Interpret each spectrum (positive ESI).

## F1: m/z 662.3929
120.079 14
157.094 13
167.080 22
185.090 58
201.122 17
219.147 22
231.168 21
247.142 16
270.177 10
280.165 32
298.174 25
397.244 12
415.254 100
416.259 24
No confident match or formula. Observed at 3.8 min.

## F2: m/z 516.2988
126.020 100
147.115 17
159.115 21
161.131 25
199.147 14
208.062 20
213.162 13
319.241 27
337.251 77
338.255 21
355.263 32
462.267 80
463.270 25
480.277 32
C26H46NO7S+; most likely C26H45NO7S as [M+H]+. No structure assigned. Likely class: Steroids and steroid derivatives. Observed at 3.9 min.
Ranked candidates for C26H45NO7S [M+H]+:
- taurohyocholic acid, CC(CCC(=O)NCCS(=O)(=O)O)C1CCC2C3C(O)C(O)C4CC(O)CCC4(C)C3CCC12C (0.30)
- CC(CCC(=O)NCCS(=O)(=O)O)C1CCC2C3(O)CCC4CC(O)CCC4(C)C3CC(O)C12C (0.05)
- CC(CCC(=O)NCCS(=O)(=O)O)C1CCC2C3CC(O)C4CC(O)CCC4(C)C3CC(O)C12C (0.03)
- not listed (0.62)
Fragment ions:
- 126.020 = C2H8NO3S+
- 147.115 = C11H15+
- 159.115 = C12H15+
- 161.131 = C12H17+
- 199.147 = C15H19+
- 208.062 = C7H14NO4S+
- 213.162 = C16H21+
- 462.267 = C26H40NO4S+ loss of 3 H2O
- 480.277 = C26H42NO5S+ loss of 2 H2O

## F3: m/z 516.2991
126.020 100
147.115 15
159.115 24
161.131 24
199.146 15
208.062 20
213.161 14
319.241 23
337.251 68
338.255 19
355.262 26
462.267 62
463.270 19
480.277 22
C26H46NO7S+; most likely C26H45NO7S as [M+H]+. No structure assigned. Likely class: Steroids and steroid derivatives. Observed at 4.0 min.
Ranked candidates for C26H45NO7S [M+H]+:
- taurohyocholic acid, CC(CCC(=O)NCCS(=O)(=O)O)C1CCC2C3C(O)C(O)C4CC(O)CCC4(C)C3CCC12C (0.30)
- CC(CCC(=O)NCCS(=O)(=O)O)C1CCC2C3(O)CCC4CC(O)CCC4(C)C3CC(O)C12C (0.05)
- CC(CCC(=O)NCCS(=O)(=O)O)C1CCC2C3CC(O)C4CC(O)CCC4(C)C3CC(O)C12C (0.03)
- not listed (0.62)
Fragment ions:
- 126.020 = C2H8NO3S+
- 147.115 = C11H15+
- 159.115 = C12H15+
- 161.131 = C12H17+
- 199.146 = C15H19+
- 208.062 = C7H14NO4S+
- 213.161 = C16H21+
- 462.267 = C26H40NO4S+ loss of 3 H2O
- 480.277 = C26H42NO5S+ loss of 2 H2O

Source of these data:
Organism or sample type: Mus musculus
Instrument: impact
Run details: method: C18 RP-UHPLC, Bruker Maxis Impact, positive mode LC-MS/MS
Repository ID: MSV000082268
